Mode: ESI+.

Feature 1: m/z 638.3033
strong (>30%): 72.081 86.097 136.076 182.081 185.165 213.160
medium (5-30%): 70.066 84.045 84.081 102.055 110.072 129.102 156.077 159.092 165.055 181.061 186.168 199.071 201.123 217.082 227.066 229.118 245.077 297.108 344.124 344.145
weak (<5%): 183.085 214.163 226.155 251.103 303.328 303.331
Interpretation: Ion C29H44N5O11+, likely [M+H]+ of C29H43N5O11; structure open. Likely class: Polypeptides. Eluted at 7.3 min.
Fragment ions: 70.066 = C4H8N+; 72.081 = C4H10N+; 84.045 = C4H6NO+; 84.081 = C5H10N+; 86.097 = C5H12N+; 102.055 = C4H8NO2+; 110.072 = C5H8N3+; 136.076 = C8H10NO+; 156.077 = C6H10N3O2+; 159.092 = C10H11N2+; 165.055 = C9H9O3+; 181.061 = C8H9N2O3+; 182.081 = C9H12NO3+; 185.165 = C10H21N2O+; 199.071 = C8H11N2O4+; 201.123 = C9H17N2O3+; 213.160 = C11H21N2O2+; 217.082 = C8H13N2O5+; 227.066 = C9H11N2O5+; 229.118 = C10H17N2O4+; 245.077 = C9H13N2O6+; 251.103 = C12H15N2O4+; 297.108 = C13H17N2O6+; 344.124 = C17H18N3O5+; 344.145 = C14H22N3O7+

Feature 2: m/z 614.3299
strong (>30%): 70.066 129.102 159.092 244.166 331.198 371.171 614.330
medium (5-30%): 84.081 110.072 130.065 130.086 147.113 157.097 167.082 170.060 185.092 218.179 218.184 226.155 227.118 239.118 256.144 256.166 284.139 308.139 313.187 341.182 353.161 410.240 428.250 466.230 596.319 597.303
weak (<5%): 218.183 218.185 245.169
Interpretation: Ion C30H44N7O7+, likely [M+H]+ of C30H43N7O7; structure open. Likely class: Polypeptides. Eluted at 7.4 min.
Possible structures for C30H43N7O7 [M+H]+ (probability): NCCCCC(NC(=O)C1CCCN1C(=O)C(CO)NC(=O)C1CCCN1C(=O)C(N)Cc1c[nH]c2ccccc12)C(=O)O (in silico), p=16%; not listed, p=84%
Fragment ions: 70.066 = C4H8N+; 84.081 = C5H10N+; 110.072 = C5H8N3+; 130.065 = C9H8N+; 130.086 = C6H12NO2+; 147.113 = C6H15N2O2+; 157.097 = C7H13N2O2+; 159.092 = C10H11N2+; 167.082 = C8H11N2O2+; 170.060 = C11H8NO+; 185.092 = C8H13N2O3+; 226.155 = C11H20N3O2+; 227.118 = C14H15N2O+; 239.118 = C15H15N2O+; 244.166 = C11H22N3O3+; 256.144 = C15H18N3O+; 256.166 = C12H22N3O3+; 284.139 = C16H18N3O2+; 308.139 = C18H18N3O2+; 313.187 = C14H25N4O4+; 331.198 = C14H27N4O5+; 341.182 = C15H25N4O5+; 353.161 = C19H21N4O3+; 371.171 = C19H23N4O4+; 410.240 = C19H32N5O5+; 428.250 = C19H34N5O6+; 466.230 = C21H32N5O7+; 596.319 = C30H42N7O6+ (H2O lost); 597.303 = C30H41N6O7+ (NH3 lost); 614.330 = C30H44N7O7+ precursor

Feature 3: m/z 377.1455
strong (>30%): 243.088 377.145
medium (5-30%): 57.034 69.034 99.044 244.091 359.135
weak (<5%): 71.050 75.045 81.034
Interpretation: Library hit: Riboflavin; C17H20N4O6; [M+H]+; C(O)(CO)C(O)C(O)Cn1c2nc(=O)[nH]c(=O)c-2nc2cc(C)c(C)cc21. Class: Pteridines and derivatives. Eluted at 7.4 min.
Fragment ions: 57.034 = C3H5O+; 69.034 = C4H5O+; 71.050 = C4H7O+; 75.045 = C3H7O2+; 81.034 = C5H5O+; 99.044 = C5H7O2+; 243.088 = C12H11N4O2+ (piece *n1c2nc(=O)[nH]c(=O)c-2nc2cc(C)c(C)cc21); 359.135 = C17H19N4O5+ (H2O lost); 377.145 = C17H21N4O6+ precursor

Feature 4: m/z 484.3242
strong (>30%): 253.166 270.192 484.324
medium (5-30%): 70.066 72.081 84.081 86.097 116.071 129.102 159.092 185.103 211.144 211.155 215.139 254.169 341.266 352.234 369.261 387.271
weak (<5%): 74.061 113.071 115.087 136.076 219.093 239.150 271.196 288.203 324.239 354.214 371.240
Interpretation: Ion C22H42N7O5+, likely [M+H]+ of C22H41N7O5; structure open. Likely class: Polypeptides. Eluted at 8.2 min.
Fragment ions: 70.066 = C4H8N+; 72.081 = C4H10N+; 74.061 = C3H8NO+; 84.081 = C5H10N+; 86.097 = C5H12N+; 113.071 = C5H9N2O+; 116.071 = C5H10NO2+; 136.076 = C8H10NO+; 159.092 = C10H11N2+; 185.103 = C7H13N4O2+; 211.144 = C11H19N2O2+; 211.155 = C10H19N4O+; 215.139 = C10H19N2O3+; 253.166 = C12H21N4O2+; 270.192 = C12H24N5O2+; 288.203 = C12H26N5O3+; 324.239 = C16H30N5O2+; 341.266 = C16H33N6O2+; 352.234 = C17H30N5O3+; 369.261 = C17H33N6O3+; 387.271 = C17H35N6O4+ (C5H7NO lost); 484.324 = C22H42N7O5+ precursor

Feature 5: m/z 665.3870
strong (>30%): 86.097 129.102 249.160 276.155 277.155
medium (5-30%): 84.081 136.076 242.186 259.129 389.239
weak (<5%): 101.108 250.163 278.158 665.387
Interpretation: Ion C32H53N6O9+, likely [M+H]+ of C32H52N6O9; structure open. Eluted at 8.4 min.
Fragment ions: 84.081 = C5H10N+; 86.097 = C5H12N+; 136.076 = C8H10NO+; 242.186 = C12H24N3O2+; 249.160 = C14H21N2O2+; 259.129 = C11H19N2O5+; 276.155 = C11H22N3O5+; 277.155 = C15H21N2O3+; 389.239 = C17H33N4O6+; 665.387 = C32H53N6O9+ precursor

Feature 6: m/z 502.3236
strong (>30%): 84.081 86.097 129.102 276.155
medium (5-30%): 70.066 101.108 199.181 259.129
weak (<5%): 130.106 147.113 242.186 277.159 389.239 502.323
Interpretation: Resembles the [M+H]+ spectrum of isoleucylisoleucyllysine (CCC(C)C(N)C(=O)NC(C(=O)NC(CCCCN)C(=O)O)C(C)CC, m/z 373.2809); the precursor differs by +C5H7NO3. Likely C23H43N5O7, observed as [M+H]+. The scaffold is a hypothesis. Eluted at 8.4 min.
Fragment ions: 70.066 = C4H8N+; 84.081 = C5H10N+; 86.097 = C5H12N+; 101.108 = C5H13N2+; 147.113 = C6H15N2O2+; 199.181 = C11H23N2O+; 242.186 = C12H24N3O2+; 259.129 = C11H19N2O5+; 276.155 = C11H22N3O5+; 389.239 = C17H33N4O6+; 502.323 = C23H44N5O7+ precursor

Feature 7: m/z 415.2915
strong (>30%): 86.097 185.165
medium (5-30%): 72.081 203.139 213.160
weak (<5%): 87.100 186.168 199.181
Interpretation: Ion C20H39N4O5+, likely [M+H]+ of C20H38N4O5; structure open. Likely class: Polypeptides. Eluted at 8.5 min.
Fragment ions: 72.081 = C4H10N+; 86.097 = C5H12N+; 185.165 = C10H21N2O+; 199.181 = C11H23N2O+; 203.139 = C9H19N2O3+; 213.160 = C11H21N2O2+

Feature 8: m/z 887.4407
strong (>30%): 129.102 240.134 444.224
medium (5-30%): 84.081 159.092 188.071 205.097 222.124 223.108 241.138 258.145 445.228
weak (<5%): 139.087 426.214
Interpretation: The ion is C44H59N10O10+. Likely class: Carboxylic acids and derivatives. Eluted at 8.6 min.
Fragment ions: 84.081 = C5H10N+; 159.092 = C10H11N2+; 188.071 = C11H10NO2+; 205.097 = C11H13N2O2+; 222.124 = C11H16N3O2+; 223.108 = C11H15N2O3+; 240.134 = C11H18N3O3+; 258.145 = C11H20N3O4+

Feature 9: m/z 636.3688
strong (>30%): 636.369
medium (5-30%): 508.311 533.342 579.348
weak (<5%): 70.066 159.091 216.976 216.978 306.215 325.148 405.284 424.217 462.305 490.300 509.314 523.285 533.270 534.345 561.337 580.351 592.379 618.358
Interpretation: Ion C28H51N7NaO8+, likely [M+Na]+ of C28H51N7O8; structure open. Likely class: Polypeptides. Another ion of the same compound would help confirm this. Eluted at 8.7 min.
Fragment ions: 70.066 = C4H8N+; 159.091 = C10H11N2+; 306.215 = C15H29N3NaO2+; 325.148 = C12H22N4NaO5+; 405.284 = C20H38N4NaO3+; 523.285 = C22H40N6NaO7+; 533.270 = C23H38N6NaO7+; 533.342 = C25H46N6NaO5+; 561.337 = C26H46N6NaO6+ (C2H5NO2 lost); 579.348 = C26H48N6NaO7+ (C2H3NO lost); 592.379 = C27H51N7NaO6+ (CO2 lost); 618.358 = C28H49N7NaO7+ (H2O lost); 636.369 = C28H51N7NaO8+ precursor

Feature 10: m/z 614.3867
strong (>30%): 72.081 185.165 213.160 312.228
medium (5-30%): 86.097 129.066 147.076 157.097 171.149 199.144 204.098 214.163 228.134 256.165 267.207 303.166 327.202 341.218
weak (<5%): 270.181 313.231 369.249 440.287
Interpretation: Ion C28H52N7O8+, likely [M+H]+ of C28H51N7O8; structure open. Likely class: Polypeptides. Eluted at 8.7 min.
Fragment ions: 72.081 = C4H10N+; 86.097 = C5H12N+; 129.066 = C5H9N2O2+; 147.076 = C5H11N2O3+; 157.097 = C7H13N2O2+; 171.149 = C9H19N2O+; 185.165 = C10H21N2O+; 199.144 = C10H19N2O2+; 204.098 = C7H14N3O4+; 213.160 = C11H21N2O2+; 228.134 = C10H18N3O3+; 256.165 = C12H22N3O3+; 267.207 = C15H27N2O2+; 270.181 = C13H24N3O3+; 303.166 = C12H23N4O5+; 312.228 = C16H30N3O3+; 440.287 = C21H38N5O5+

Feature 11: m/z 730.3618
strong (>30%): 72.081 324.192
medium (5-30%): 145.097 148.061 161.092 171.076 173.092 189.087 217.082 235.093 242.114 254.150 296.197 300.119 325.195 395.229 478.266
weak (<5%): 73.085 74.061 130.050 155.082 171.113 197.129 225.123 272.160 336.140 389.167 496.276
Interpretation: Ion C31H52N7O13+, likely [M+H]+ of C31H51N7O13; structure open. Likely class: Polypeptides. Eluted at 9.0 min.
Fragment ions: 72.081 = C4H10N+; 145.097 = C6H13N2O2+; 148.061 = C5H10NO4+; 155.082 = C7H11N2O2+; 161.092 = C6H13N2O3+; 171.076 = C7H11N2O3+; 171.113 = C8H15N2O2+; 173.092 = C7H13N2O3+; 189.087 = C7H13N2O4+; 217.082 = C8H13N2O5+; 235.093 = C8H15N2O6+; 242.114 = C10H16N3O4+; 254.150 = C12H20N3O3+; 272.160 = C12H22N3O4+; 296.197 = C15H26N3O3+; 300.119 = C12H18N3O6+; 324.192 = C16H26N3O4+

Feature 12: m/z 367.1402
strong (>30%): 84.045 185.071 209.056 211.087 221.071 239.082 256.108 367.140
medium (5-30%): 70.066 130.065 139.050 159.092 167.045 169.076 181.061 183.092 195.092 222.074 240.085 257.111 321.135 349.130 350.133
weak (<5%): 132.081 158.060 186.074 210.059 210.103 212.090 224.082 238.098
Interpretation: The ion is C19H19N4O4+. Eluted at 9.3 min.
Fragment ions: 70.066 = C4H8N+; 84.045 = C4H6NO+; 130.065 = C9H8N+; 139.050 = C6H7N2O2+; 159.092 = C10H11N2+; 167.045 = C7H7N2O3+; 169.076 = C11H9N2+; 181.061 = C8H9N2O3+; 183.092 = C12H11N2+; 185.071 = C11H9N2O+; 195.092 = C13H11N2+; 209.056 = C9H9N2O4+; 211.087 = C13H11N2O+; 221.071 = C14H9N2O+; 239.082 = C14H11N2O2+; 256.108 = C14H14N3O2+; 321.135 = C18H17N4O2+ (CH2O2 lost); 349.130 = C19H17N4O3+ (H2O lost); 367.140 = C19H19N4O4+ precursor

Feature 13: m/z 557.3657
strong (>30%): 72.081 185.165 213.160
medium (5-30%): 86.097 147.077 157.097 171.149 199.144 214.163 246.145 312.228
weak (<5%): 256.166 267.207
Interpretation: Ion C26H49N6O7+, likely [M+H]+ of C26H48N6O7; structure open. Eluted at 9.3 min.
Fragment ions: 72.081 = C4H10N+; 86.097 = C5H12N+; 147.077 = C5H11N2O3+; 157.097 = C7H13N2O2+; 171.149 = C9H19N2O+; 185.165 = C10H21N2O+; 199.144 = C10H19N2O2+; 213.160 = C11H21N2O2+; 246.145 = C10H20N3O4+; 267.207 = C15H27N2O2+; 312.228 = C16H30N3O3+

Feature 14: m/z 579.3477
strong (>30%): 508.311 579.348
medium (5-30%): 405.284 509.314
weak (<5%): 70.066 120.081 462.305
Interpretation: Ion C26H48N6NaO7+, likely [M+Na]+ of C26H48N6O7; structure open. Another ion of the same compound would help confirm this. Eluted at 9.4 min.
Fragment ions: 70.066 = C4H8N+; 405.284 = C20H38N4NaO3+; 508.311 = C23H43N5NaO6+ (C3H5NO lost); 579.348 = C26H48N6NaO7+ precursor

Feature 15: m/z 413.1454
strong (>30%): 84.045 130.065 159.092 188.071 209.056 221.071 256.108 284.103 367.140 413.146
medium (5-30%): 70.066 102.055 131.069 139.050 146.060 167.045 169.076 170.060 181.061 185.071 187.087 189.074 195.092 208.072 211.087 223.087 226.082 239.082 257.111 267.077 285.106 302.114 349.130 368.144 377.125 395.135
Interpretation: The ion is C20H21N4O6+. Likely class: Carboxylic acids and derivatives. Eluted at 9.4 min.
Fragment ions: 70.066 = C4H8N+; 84.045 = C4H6NO+; 102.055 = C4H8NO2+; 130.065 = C9H8N+; 139.050 = C6H7N2O2+; 146.060 = C9H8NO+; 159.092 = C10H11N2+; 167.045 = C7H7N2O3+; 169.076 = C11H9N2+; 170.060 = C11H8NO+; 181.061 = C8H9N2O3+; 185.071 = C11H9N2O+; 187.087 = C11H11N2O+; 188.071 = C11H10NO2+; 195.092 = C13H11N2+; 208.072 = C9H10N3O3+; 209.056 = C9H9N2O4+; 211.087 = C13H11N2O+; 221.071 = C14H9N2O+; 223.087 = C14H11N2O+; 226.082 = C9H12N3O4+; 239.082 = C14H11N2O2+; 256.108 = C14H14N3O2+; 267.077 = C15H11N2O3+; 284.103 = C15H14N3O3+; 302.114 = C15H16N3O4+; 349.130 = C19H17N4O3+ (CH2O2 + H2O lost); 367.140 = C19H19N4O4+ (CH2O2 lost); 377.125 = C20H17N4O4+ (2 H2O lost); 395.135 = C20H19N4O5+ (H2O lost); 413.146 = C20H21N4O6+ precursor

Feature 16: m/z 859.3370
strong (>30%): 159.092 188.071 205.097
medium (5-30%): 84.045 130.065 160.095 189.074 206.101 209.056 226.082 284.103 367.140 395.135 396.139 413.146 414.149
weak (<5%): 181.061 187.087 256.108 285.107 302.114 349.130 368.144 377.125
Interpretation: The ion is C40H47N10O12+. Eluted at 9.4 min.
Possible structures for C20H23N5O6 [2M+H]+ (probability): NC(=O)CC(NC(=O)C1CCC(=O)N1)C(=O)NC(Cc1c[nH]c2ccccc12)C(=O)O, p=30%; not listed, p=70%
Fragment ions: 84.045 = C4H6NO+; 130.065 = C9H8N+; 159.092 = C10H11N2+; 181.061 = C8H9N2O3+; 187.087 = C11H11N2O+; 188.071 = C11H10NO2+; 205.097 = C11H13N2O2+; 209.056 = C9H9N2O4+; 226.082 = C9H12N3O4+; 284.103 = C15H14N3O3+; 302.114 = C15H16N3O4+; 349.130 = C19H17N4O3+; 367.140 = C19H19N4O4+; 395.135 = C20H19N4O5+; 413.146 = C20H21N4O6+

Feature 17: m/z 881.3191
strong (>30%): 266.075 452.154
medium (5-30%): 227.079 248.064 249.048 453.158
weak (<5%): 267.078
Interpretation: The ion is C40H46N10NaO12+. Another ion of the same compound would help confirm this. Eluted at 9.5 min.

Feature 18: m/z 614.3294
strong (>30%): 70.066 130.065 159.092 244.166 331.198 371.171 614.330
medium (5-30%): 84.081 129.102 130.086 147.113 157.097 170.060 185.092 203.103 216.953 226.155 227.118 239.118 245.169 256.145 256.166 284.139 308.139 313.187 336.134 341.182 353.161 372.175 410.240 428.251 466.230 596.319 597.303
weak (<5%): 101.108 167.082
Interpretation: Ion C30H44N7O7+, likely [M+H]+ of C30H43N7O7; structure open. Likely class: Polypeptides. Eluted at 9.6 min.
Possible structures for C30H43N7O7 [M+H]+ (probability): NCCCCC(NC(=O)C1CCCN1C(=O)C(CO)NC(=O)C1CCCN1C(=O)C(N)Cc1c[nH]c2ccccc12)C(=O)O (in silico), p=16%; not listed, p=84%
Fragment ions: 70.066 = C4H8N+; 84.081 = C5H10N+; 130.065 = C9H8N+; 130.086 = C6H12NO2+; 147.113 = C6H15N2O2+; 157.097 = C7H13N2O2+; 159.092 = C10H11N2+; 170.060 = C11H8NO+; 185.092 = C8H13N2O3+; 203.103 = C8H15N2O4+; 226.155 = C11H20N3O2+; 227.118 = C14H15N2O+; 239.118 = C15H15N2O+; 244.166 = C11H22N3O3+; 256.145 = C15H18N3O+; 256.166 = C12H22N3O3+; 284.139 = C16H18N3O2+; 308.139 = C18H18N3O2+; 313.187 = C14H25N4O4+; 331.198 = C14H27N4O5+; 336.134 = C19H18N3O3+; 341.182 = C15H25N4O5+; 353.161 = C19H21N4O3+; 371.171 = C19H23N4O4+; 410.240 = C19H32N5O5+; 428.251 = C19H34N5O6+; 466.230 = C21H32N5O7+; 596.319 = C30H42N7O6+ (H2O lost); 597.303 = C30H41N6O7+ (NH3 lost); 614.330 = C30H44N7O7+ precursor

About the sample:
Organism: Vipera
Acquired on: Q Exactive HF
Preparation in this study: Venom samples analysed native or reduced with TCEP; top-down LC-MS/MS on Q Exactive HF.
Material: venom
Treatment: reduced with TCEP
Project: Top-down venomics of 12 turkish viper species
Accession: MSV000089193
